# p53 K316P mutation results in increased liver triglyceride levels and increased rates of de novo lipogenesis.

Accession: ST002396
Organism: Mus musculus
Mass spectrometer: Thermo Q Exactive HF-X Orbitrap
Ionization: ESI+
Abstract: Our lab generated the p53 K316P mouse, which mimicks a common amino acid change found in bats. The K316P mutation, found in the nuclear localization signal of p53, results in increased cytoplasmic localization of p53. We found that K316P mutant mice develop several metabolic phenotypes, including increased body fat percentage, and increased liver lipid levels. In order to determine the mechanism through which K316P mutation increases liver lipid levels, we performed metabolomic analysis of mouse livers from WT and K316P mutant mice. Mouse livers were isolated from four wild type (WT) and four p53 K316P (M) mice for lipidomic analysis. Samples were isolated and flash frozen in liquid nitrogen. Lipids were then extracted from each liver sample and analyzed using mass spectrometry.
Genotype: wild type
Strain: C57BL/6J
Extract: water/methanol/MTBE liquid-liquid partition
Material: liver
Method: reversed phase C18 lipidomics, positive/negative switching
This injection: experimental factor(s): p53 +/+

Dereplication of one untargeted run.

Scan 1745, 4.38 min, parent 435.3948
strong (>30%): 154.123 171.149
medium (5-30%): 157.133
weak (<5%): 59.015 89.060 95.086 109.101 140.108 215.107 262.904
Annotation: Ion formula C27H51N2O2+; adduct and structure open.
Fragment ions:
  109.101 C8H13+
  140.108 C8H14NO+
  154.123 C9H16NO+
  157.133 C8H17N2O+
  171.149 C9H19N2O+

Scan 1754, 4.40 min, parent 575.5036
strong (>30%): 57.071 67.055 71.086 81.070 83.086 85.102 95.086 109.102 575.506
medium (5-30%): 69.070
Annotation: Likely formula C37H68O5 ([M+H-H2O]+, ion C37H67O4+).
Fragment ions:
  57.071 C4H9+
  67.055 C5H7+
  69.070 C5H9+
  71.086 C5H11+
  81.070 C6H9+
  83.086 C6H11+
  85.102 C6H13+
  95.086 C7H11+
  109.102 C8H13+
  575.506 C37H67O4+ (precursor)

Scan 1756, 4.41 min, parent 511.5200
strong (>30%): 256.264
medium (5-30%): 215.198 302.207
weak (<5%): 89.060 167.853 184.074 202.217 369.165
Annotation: Ion formula C32H67N2O2+; adduct and structure open.
Fragment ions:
  256.264 C16H34NO+

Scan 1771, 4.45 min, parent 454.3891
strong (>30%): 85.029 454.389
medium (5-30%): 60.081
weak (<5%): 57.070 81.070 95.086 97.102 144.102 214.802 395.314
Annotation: Tentative: CAR 20:1 (C27H51NO4, [M+H]+).
Fragment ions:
  85.029 C4H5O2+
  95.086 C7H11+
  144.102 C7H14NO2+
  454.389 C27H52NO4+ (precursor)

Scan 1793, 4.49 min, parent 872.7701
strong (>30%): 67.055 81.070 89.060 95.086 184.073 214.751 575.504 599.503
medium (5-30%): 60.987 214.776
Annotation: [M+NH4]+ of TG 52:4, C55H98O6 (rule-based lipid annotation).
Fragment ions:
  67.055 C5H7+
  81.070 C6H9+
  95.086 C7H11+
  575.504 C37H67O4+
  599.503 C39H67O4+

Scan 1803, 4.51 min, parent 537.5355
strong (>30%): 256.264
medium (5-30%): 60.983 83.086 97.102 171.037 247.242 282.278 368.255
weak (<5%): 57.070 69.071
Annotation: Likely formula C34H68N2O2 ([M+H]+, ion C34H69N2O2+). Class: Fatty Acyls.
Fragment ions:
  57.070 C4H9+
  69.071 C5H9+
  83.086 C6H11+
  97.102 C7H13+
  247.242 C18H31+
  256.264 C16H34NO+
Chance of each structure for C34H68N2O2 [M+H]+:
  N-[1-(hexadecanoylamino)ethyl]hexadecanamide, CCCCCCCCCCCCCCCC(=O)NC(C)NC(=O)CCCCCCCCCCCCCCC 0.16
  not listed 0.84

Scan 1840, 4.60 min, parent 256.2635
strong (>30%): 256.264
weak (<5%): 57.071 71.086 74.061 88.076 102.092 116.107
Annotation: Neutral formula C16H33NO ([M+H]+); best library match Palmitamide, SMILES CCCCCCCCCCCCCCCC(N)=O. Branching and double-bond position are not determined by this spectrum.
Fragment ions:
  57.071 C4H9+ (loss of C12H25NO)
  71.086 C5H11+ (loss of C11H23NO)
  74.061 C3H8NO+ (loss of C13H26)
  88.076 C4H10NO+ (loss of C12H24)
  102.092 C5H12NO+ (loss of C11H22)
  116.107 C6H14NO+ (loss of C10H20)
  256.264 C16H34NO+ (precursor)

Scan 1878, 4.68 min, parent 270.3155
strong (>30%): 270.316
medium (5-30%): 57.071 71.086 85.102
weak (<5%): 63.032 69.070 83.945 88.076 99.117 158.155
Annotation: Ion formula C18H40N+; adduct and structure open.
Fragment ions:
  57.071 C4H9+
  71.086 C5H11+ (loss of C13H29N)
  85.102 C6H13+ (loss of C12H27N)
  270.316 C18H40N+ (precursor)
